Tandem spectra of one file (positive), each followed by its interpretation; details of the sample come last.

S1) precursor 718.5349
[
55.0544/5 C4H7+
57.0701/20 C4H9+
67.0542/11 C5H7+
69.0698/17 C5H9+
71.0854/16 C5H11+
81.0697/20 C6H9+
83.0854/15 C6H11+
85.1010/8 C6H13+
93.0697/6 C7H9+
95.0853/25 C7H11+
97.1010/11 C7H13+
107.0852/5 C8H11+
109.1011/14 C8H13+
121.1009/8 C9H13+
123.1165/7 C9H15+
135.1165/6 C10H15+
282.2785/36 C18H36NO+
283.2820/8
306.2785/38 C20H36NO+
307.2817/42
308.0757/9
308.2938/100 C20H38NO+
309.2975/12
313.2729/40 C19H37O3+
314.2766/12
339.2886/11 C21H39O3+
577.5172/66 C37H69O4+
578.5216/17
]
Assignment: phosphatidylethanolamine; PE 34:1; C39H76NO8P; [M+H]+. RT = 526 s

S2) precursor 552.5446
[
57.0701/2
72.0807/3
113.0959/4
156.1381/3
170.1536/92 C10H20NO+
171.1571/5
184.1693/6 C11H22NO+
241.2272/2
366.3721/7 C24H48NO+
534.5359/2
535.5203/3
552.5458/100 C34H70N3O2+ precursor
]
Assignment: Likely formula C34H69N3O2 ([M+H]+, ion C34H70N3O2+). Class: Fatty Acyls. Estimated probability 0.81. RT = 545 s.
Structure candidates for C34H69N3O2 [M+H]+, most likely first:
  CCCCCCCCCCCCCCCCCCCC(=O)NCCCCNCCCNC(=O)CCCCCC (in silico): 0.12
  something else: 0.88

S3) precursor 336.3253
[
55.0545/24 C4H7+
57.0701/24 C4H9+
67.0542/38 C5H7+
69.0698/59 C5H9+
71.0854/14 C5H11+
81.0697/73 C6H9+
83.0854/60 C6H11+
93.0697/16 C7H9+
95.0854/83 C7H11+
97.1010/52 C7H13+
107.0853/18 C8H11+
109.1010/58 C8H13+
111.1166/20 C8H15+
114.0912/16 C6H12NO+
121.1009/27 C9H13+
123.1166/34 C9H15+
133.1009/17 C10H13+
135.1165/22 C10H15+
137.1322/18 C10H17+
147.1165/13 C11H15+
149.1323/17 C11H17+
161.1321/13 C12H17+
229.9590/23
301.2882/33 C22H37+
313.0690/13
319.2987/100 C22H39O+
320.3022/17
336.3251/64 C22H42NO+ precursor
]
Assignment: Likely formula C22H41NO ([M+H]+, ion C22H42NO+). Estimated probability 0.93. RT = 527 s

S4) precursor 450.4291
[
69.0698/4
84.0807/4 C5H10N+
102.0912/24 C5H12NO+
311.2937/28 C20H39O2+
312.2970/4
368.3513/100 C23H46NO2+
369.3545/15
391.2981/2
409.3088/3
450.4297/15 C29H56NO2+ precursor
]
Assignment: Ion formula C29H56NO2+; adduct and structure open. Estimated probability 0.97. RT = 518 s

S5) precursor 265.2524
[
55.0544/11 C4H7+
57.0701/12 C4H9+
67.0542/16 C5H7+
69.0698/32 C5H9+
71.0855/7 C5H11+
81.0698/29 C6H9+
83.0854/30 C6H11+
85.1010/5 C6H13+
93.0698/9 C7H9+
95.0854/36 C7H11+
97.1011/28 C7H13+
99.0803/4 C6H11O+
105.0333/12
107.0853/10 C8H11+
109.1010/23 C8H13+
111.1167/14 C8H15+
121.1010/23 C9H13+
123.1166/10 C9H15+
135.1166/24 C10H15+
137.1324/5 C10H17+
139.0389/5
149.1323/15 C11H17+
151.1479/5 C11H19+
163.1478/9 C12H19+
165.1636/5 C12H21+
203.1063/6
247.2416/31 C18H31+
265.2522/100 C18H33O+ precursor
]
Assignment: C18H34O2, seen as [M+H-H2O]+: FA 18:1. RT = 512 s

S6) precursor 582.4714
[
57.0701/3
62.0602/6 C2H8NO+
67.0542/2
81.0697/12 C6H9+
84.0806/6 C5H10N+
87.0440/3
95.0853/3
102.0912/31 C5H12NO+
115.0388/7 C5H7O3+
123.1166/34 C9H15+
182.1537/3
184.1693/18 C11H22NO+
311.2937/45 C20H39O2+
312.2971/5
328.3201/2
368.3513/100 C23H46NO2+
369.3545/13
394.3668/4
582.4728/57 C34H64NO6+ precursor
]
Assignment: Ion formula C34H64NO6+; adduct and structure open. Estimated probability 0.93. RT = 516 s

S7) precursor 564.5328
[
62.0602/41 C2H8NO+
69.0699/4
81.0698/3
95.0853/3
184.1692/3
251.0906/6
252.0942/4
262.2518/2
282.2785/55 C18H36NO+
283.2863/4
300.2888/14 C18H38NO2+
308.2940/100 C20H38NO+
309.3004/10
326.3046/33 C20H40NO2+
327.3082/3
]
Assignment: Likely formula C36H69NO3 ([M+H]+, ion C36H70NO3+). Estimated probability 0.92. RT = 526 s.
Structure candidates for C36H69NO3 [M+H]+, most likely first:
  N-hexadecanoyl-N-(2-hydroxyethyl)octadec-9-enamide, CCCCCCCCC=CCCCCCCCC(=O)N(CCO)C(=O)CCCCCCCCCCCCCCC: 0.19
  CCCCCCCCC=CCCCCCCCC(=O)NCCOC(=O)CCCCCCCCCCCCCCC (in silico): 0.10
  CCCCCCCCC=CCCCCCCCC(=O)OCCNC(=O)CCCCCCCCCCCCCCC (in silico): 0.07
  something else: 0.64

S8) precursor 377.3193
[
57.0701/18 C4H9+
67.0543/5 C5H7+
69.0699/99 C5H9+
81.0698/19 C6H9+
83.0854/30 C6H11+
93.0697/5 C7H9+
95.0854/8 C7H11+
105.0698/5 C8H9+
107.0854/6 C8H11+
109.1010/10 C8H13+
121.1010/5 C9H13+
123.1166/6 C9H15+
125.1322/12 C9H17+
155.0852/7 C12H11+
157.1009/32 C12H13+
159.1165/20 C12H15+
171.1166/7 C13H15+
183.1166/8 C14H15+
185.1321/5 C14H17+
197.1323/7 C15H17+
199.1478/6 C15H19+
211.1479/7 C16H19+
213.1631/4 C16H21+
251.1789/20 C19H23+
252.1859/10
253.1945/11 C19H25+
293.2258/11 C22H29+
377.3195/100 C28H41+ precursor
]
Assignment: Ion formula C28H41+; adduct and structure open. Estimated probability 1.00. RT = 537 s

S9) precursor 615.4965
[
55.0544/15 C4H7+
67.0542/42 C5H7+
69.0698/39 C5H9+
79.0541/16 C6H7+
81.0697/100 C6H9+
83.0853/27 C6H11+
93.0697/35 C7H9+
95.0853/97 C7H11+
97.1010/22 C7H13+
105.0697/17 C8H9+
107.0853/42 C8H11+
109.1010/67 C8H13+
119.0853/24 C9H11+
121.1009/48 C9H13+
123.1166/42 C9H15+
133.1009/23 C10H13+
135.1166/40 C10H15+
137.1323/18 C10H17+
145.1008/16 C11H13+
147.1165/25 C11H15+
149.1322/39 C11H17+
159.1165/16 C12H15+
161.1321/24 C12H17+
163.1479/24 C12H19+
173.1321/16 C13H17+
175.1478/19 C13H19+
337.2732/18 C21H37O3+
615.4955/88 C39H67O5+ precursor
]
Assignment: Ion formula C39H67O5+; adduct and structure open. Class: Glycerolipids. Estimated probability 0.99. RT = 505 s

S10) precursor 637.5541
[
67.0542/23 C5H7+
69.0699/35 C5H9+
81.0698/84 C6H9+
83.0854/28 C6H11+
93.0698/36 C7H9+
95.0854/100 C7H11+
107.0854/57 C8H11+
109.1010/91 C8H13+
119.0854/32 C9H11+
121.1010/64 C9H13+
123.1166/52 C9H15+
127.1116/33 C8H15O+
133.1010/44 C10H13+
135.1166/71 C10H15+
147.1167/34 C11H15+
149.1321/61 C11H17+
153.1271/31 C10H17O+
159.1165/28 C12H15+
161.1321/40 C12H17+
163.1478/50 C12H19+
173.1324/29 C13H17+
175.1477/33 C13H19+
177.1636/23 C13H21+
189.1635/35 C14H21+
203.1789/24 C15H23+
317.2079/27
465.1317/33
619.5418/23 C43H71O2+
]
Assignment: Best formula C43H72O3 as [M+H]+; not identified further. RT = 543 s

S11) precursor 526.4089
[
55.0544/7 C4H7+
57.0701/8 C4H9+
67.0542/39 C5H7+
69.0698/26 C5H9+
81.0698/24 C6H9+
83.0853/14 C6H11+
91.0540/9 C7H7+
93.0698/7 C7H9+
95.0854/25 C7H11+
97.1010/6 C7H13+
105.0697/8 C8H9+
107.0852/6 C8H11+
109.1010/66 C8H13+
119.0854/9 C9H11+
121.1010/6 C9H13+
123.1166/7 C9H15+
133.1010/59 C10H13+
155.1064/10 C9H15O2+
173.1169/29 C9H17O3+
229.1430/100 C12H21O4+
230.1466/7
263.2369/5 C18H31O+
270.2786/29 C17H36NO+
283.2626/28 C18H35O2+
337.2728/87 C21H37O3+
338.2760/10
491.3720/59 C30H51O5+
492.3751/11
]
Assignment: Ion formula C30H56NO6+; adduct and structure open. Class: Glycerolipids. Estimated probability 1.00. RT = 528 s

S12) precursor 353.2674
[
67.0542/39 C5H7+
69.0699/14 C5H9+
79.0541/13 C6H7+
81.0698/60 C6H9+
93.0697/27 C7H9+
95.0854/56 C7H11+
107.0853/30 C8H11+
109.1010/32 C8H13+
119.0852/13 C9H11+
121.1010/32 C9H13+
123.1166/22 C9H15+
131.0854/13 C10H11+
133.1009/16 C10H13+
135.1166/30 C10H15+
137.1321/11 C10H17+
145.1009/14 C11H13+
147.1165/14 C11H15+
149.1323/27 C11H17+
159.1164/15 C12H15+
161.1320/12 C12H17+
163.1477/20 C12H19+
173.1320/22 C13H17+
187.1479/15 C14H19+
243.2104/35 C18H27+
261.2208/100 C18H29O+
312.3253/40
335.2573/13 C21H35O3+
353.2683/26 C21H37O4+ precursor
]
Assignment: Ion formula C21H37O4+; adduct and structure open. Class: Fatty Acyls. Estimated probability 1.00. RT = 539 s

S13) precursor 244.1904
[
55.0545/19 C4H7+
57.0701/12 C4H9+
67.0543/16 C5H7+
69.0699/31 C5H9+
71.0855/11 C5H11+
81.0698/54 C6H9+
83.0854/73 C6H11+
85.0647/9 C5H9O+
93.0698/16 C7H9+
95.0854/34 C7H11+
97.0647/14 C6H9O+
97.1011/69 C7H13+
107.0854/31 C8H11+
109.1010/11 C8H13+
111.0802/15 C7H11O+
111.1166/10
121.1010/35 C9H13+
123.1166/8 C9H15+
125.0959/9 C8H13O+
133.1009/10
135.1168/9 C10H15+
163.1478/100 C12H19+
173.1323/6 C13H17+
181.1584/92 C12H21O+
198.1850/14 C12H24NO+
209.1532/8 C13H21O2+
226.1798/23 C13H24NO2+
244.1901/23 C13H26NO3+ precursor
]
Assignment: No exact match. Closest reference: Brassylic acid, O=C(O)CCCCCCCCCCCC(=O)O ([M+H]+ 245.1747), shifted by -0.9840 (+HN -O). Formula C13H25NO3, [M+H]+. Suggests O replaced by NH (such as acid to amide). The scaffold is a hypothesis. RT = 507 s

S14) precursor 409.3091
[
55.0545/3
57.0701/19 C4H9+
67.0543/4 C5H7+
69.0698/100 C5H9+
70.0732/3
81.0698/5 C6H9+
83.0854/31 C6H11+
95.0854/4 C7H11+
109.1010/6 C8H13+
111.0802/4
123.1165/3
125.1323/31 C9H17+
137.0959/3
155.0852/5 C12H11+
171.1164/7 C13H15+
183.1165/7 C14H15+
195.1166/3
197.1321/3
213.1270/3
223.1477/3
225.1629/3
249.1116/4
249.1634/7 C19H21+
265.1586/6 C19H21O+
267.1738/11 C19H23O+
373.1635/3
391.2985/5 C28H39O+
409.3092/25 C28H41O2+ precursor
]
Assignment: Ion formula C28H41O2+; adduct and structure open. Estimated probability 0.97. RT = 511 s

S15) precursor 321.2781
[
57.0701/40 C4H9+
62.0602/2
69.0699/2 C5H9+
71.0855/30 C5H11+
81.0698/2 C6H9+
83.0853/2 C6H11+
85.1010/18 C6H13+
93.0698/1
95.0855/2 C7H11+
97.1012/2 C7H13+
99.1168/1
107.0854/1
109.1009/2
111.0439/18 C6H7O2+
111.1166/1
121.1007/2 C9H13+
123.0802/3 C8H11O+
147.1168/1
154.0494/1
163.1118/1
179.1427/8 C12H19O+
257.0811/1
263.2366/1
265.1798/3
279.1770/1
303.1968/1
303.2313/1
321.2774/100 C21H37O2+ precursor
]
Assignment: Likely formula C21H36O2 ([M+H]+, ion C21H37O2+). Estimated probability 0.94. RT = 514 s.
Structure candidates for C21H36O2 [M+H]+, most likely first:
  Adipostatin A, CCCCCCCCCCCCCCCc1cc(O)cc(O)c1: 0.26
  3-Pentadecylcatechol, CCCCCCCCCCCCCCCc1cccc(O)c1O: 0.09
  2-(3,7,11-trimethyldodecyl)benzene-1,4-diol, CC(C)CCCC(C)CCCC(C)CCc1cc(O)ccc1O: 0.05
  Adipostatin B, CC(C)CCCCCCCCCCCCc1cc(O)cc(O)c1: 0.03
  something else: 0.57

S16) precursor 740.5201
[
55.0545/7 C4H7+
67.0542/39 C5H7+
69.0698/13 C5H9+
79.0541/9 C6H7+
81.0698/48 C6H9+
83.0854/10 C6H11+
91.0541/5 C7H7+
93.0697/13 C7H9+
95.0854/40 C7H11+
97.1011/6 C7H13+
105.0697/5 C8H9+
107.0854/9 C8H11+
109.1010/19 C8H13+
119.0853/6 C9H11+
121.1010/9 C9H13+
123.1166/13 C9H15+
133.1009/7 C10H13+
135.1166/7 C10H15+
137.1323/5 C10H17+
147.1165/5 C11H15+
161.1321/5 C12H17+
175.1478/4 C13H19+
263.2365/9 C18H31O+
306.2784/29 C20H36NO+
307.2821/5
337.2728/9 C21H37O3+
599.5021/100 C39H67O4+
600.5054/30
]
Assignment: Level 3: PE 36:4 | C41H74NO8P | [M+H]+. RT = 508 s

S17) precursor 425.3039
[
55.0545/5 C4H7+
57.0701/18 C4H9+
69.0698/100 C5H9+
81.0697/9 C6H9+
83.0853/29 C6H11+
93.0697/6 C7H9+
95.0853/11 C7H11+
107.0853/9 C8H11+
109.1010/7 C8H13+
119.0853/5 C9H11+
121.1009/7 C9H13+
123.1165/5 C9H15+
125.1322/11 C9H17+
133.1009/7 C10H13+
135.1165/7 C10H15+
147.1165/9 C11H15+
149.1322/6 C11H17+
161.0957/8 C11H13O+
161.1321/6 C12H17+
189.0907/12 C12H13O2+
197.1322/5 C15H17+
255.1737/12 C18H23O+
283.1688/12 C19H23O2+
379.2990/7 C27H39O+
384.1597/7
397.3089/8 C27H41O2+
407.2953/12
425.3015/37 C28H41O3+ precursor
]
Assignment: Ion formula C28H41O3+; adduct and structure open. Estimated probability 0.99. RT = 519 s

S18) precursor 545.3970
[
57.0701/8 C4H9+
69.0698/7 C5H9+
71.0855/9 C5H11+
72.0443/14 C3H6NO+
78.0371/10 C2H8NS+
81.0698/10 C6H9+
83.0854/7 C6H11+
85.1011/7 C6H13+
95.0854/12 C7H11+
97.1011/8 C7H13+
102.0370/20 C4H8NS+
109.1011/7 C8H13+
114.0370/8 C5H8NS+
131.0635/15 C5H11N2S+
132.0476/19 C5H10NOS+
149.0741/86 C5H13N2OS+
184.0728/8
184.0962/6 C9H14NO3+
261.1263/16
267.2679/12 C18H35O+
296.2934/7 C19H38NO+
338.3045/63 C21H40NO2+
339.3099/6
415.3343/100 C23H47N2O2S+
416.3380/12
527.3867/49 C29H55N2O4S+
528.3902/7
545.3900/9
]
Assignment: Likely formula C29H56N2O5S ([M+H]+, ion C29H57N2O5S+). Estimated probability 0.96. RT = 524 s.
Structure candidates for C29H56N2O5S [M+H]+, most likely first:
  CCCCCCCCCCCCCCCCCC(=O)SCCNC(=O)CCNC(=O)C(O)C(C)(C)CO (in silico): 0.21
  something else: 0.79

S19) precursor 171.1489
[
55.0544/3 C4H7+
57.0701/1
60.0445/1
69.0699/2
72.0443/29 C3H6NO+
81.0697/2
83.0854/9 C6H11+
84.0443/16 C4H6NO+
89.0708/58 C3H9N2O+
93.0700/1
97.1009/2
100.1119/4 C6H14N+
102.0183/1
107.0852/1
109.1010/2
111.0439/2
111.0801/2
125.0599/2
125.0962/1
130.0495/8
130.0650/2
130.0861/1
130.1588/1
143.0851/2
153.0908/3
171.1488/100 C9H19N2O+ precursor
]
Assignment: Likely formula C9H18N2O ([M+H]+, ion C9H19N2O+). Estimated probability 0.93. RT = 521 s.
Structure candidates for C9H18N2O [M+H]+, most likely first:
  3-Cyclohexyl-1,1-dimethylurea, CN(C)C(=O)NC1CCCCC1: 0.14
  something else: 0.86

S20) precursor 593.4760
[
67.0542/46 C5H7+
69.0698/13 C5H9+
71.0854/11 C5H11+
81.0697/78 C6H9+
83.0854/12 C6H11+
85.1010/9 C6H13+
93.0697/10 C7H9+
95.0854/75 C7H11+
97.1011/9 C7H13+
99.0803/12 C6H11O+
107.0853/10 C8H11+
109.1010/44 C8H13+
113.0959/13 C7H13O+
114.0548/9
121.1009/14 C9H13+
123.1166/33 C9H15+
133.1009/10 C10H13+
135.1166/10 C10H15+
137.1322/17 C10H17+
147.1165/10 C11H15+
149.1321/9 C11H17+
173.1318/8 C13H17+
194.1172/14
243.2102/10 C18H27+
261.2208/15 C18H29O+
279.2312/100 C18H31O2+
280.2346/10
297.2421/10 C18H33O3+
]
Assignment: Ion formula C36H65O6+; adduct and structure open. Estimated probability 0.99. RT = 532 s

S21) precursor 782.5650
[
57.0701/6 C4H9+
67.0542/5 C5H7+
69.0699/6 C5H9+
71.0729/4
71.0855/5 C5H11+
81.0697/8 C6H9+
83.0854/6 C6H11+
85.1010/3
86.0599/9 C4H8NO+
86.0962/46 C5H12N+
95.0854/10 C7H11+
97.1010/4
109.1010/5 C8H13+
121.1011/3
124.9995/5
134.0962/21 C9H12N+
135.0997/7
146.9814/92 C2H5NaO4P+
184.0730/100
185.0766/11
188.0077/4 C4H8NNaO4P+
324.1407/3
577.5170/11
599.4999/28 C37H68NaO4+
600.5031/6
723.4905/21 C39H73NaO8P+
724.4941/5
782.5630/26 C42H82NNaO8P+ precursor
]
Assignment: Ion formula C42H82NNaO8P+; adduct and structure open. Estimated probability 0.95. RT = 517 s

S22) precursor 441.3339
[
55.0545/11 C4H7+
57.0701/20 C4H9+
69.0698/100 C5H9+
81.0698/37 C6H9+
83.0853/41 C6H11+
85.0647/24 C5H9O+
93.0697/11 C7H9+
95.0854/22 C7H11+
105.0698/14 C8H9+
107.0853/20 C8H11+
109.1010/22 C8H13+
111.0802/34 C7H11O+
119.0854/10 C9H11+
121.1010/11 C9H13+
123.1168/12 C9H15+
145.1008/16 C11H13+
149.1322/11 C11H17+
159.1165/15 C12H15+
173.0961/11 C12H13O+
196.0965/21
201.1634/52 C15H21+
203.1062/13 C13H15O2+
380.3877/20
382.2360/12
397.3088/11 C27H41O2+
400.2472/23
409.3083/11 C28H41O2+
423.3256/28 C29H43O2+
]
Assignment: Ion formula C29H45O3+; adduct and structure open. Estimated probability 1.00. RT = 530 s

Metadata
Source given for the study: Alternaria
Mass spectrometer: Q Exactive
Extract: ethyl acetate
Time: 3 weeks
Material: fungal culture extract
Method: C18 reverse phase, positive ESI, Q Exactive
Study: Chemical and Genetic Fungal Diversity
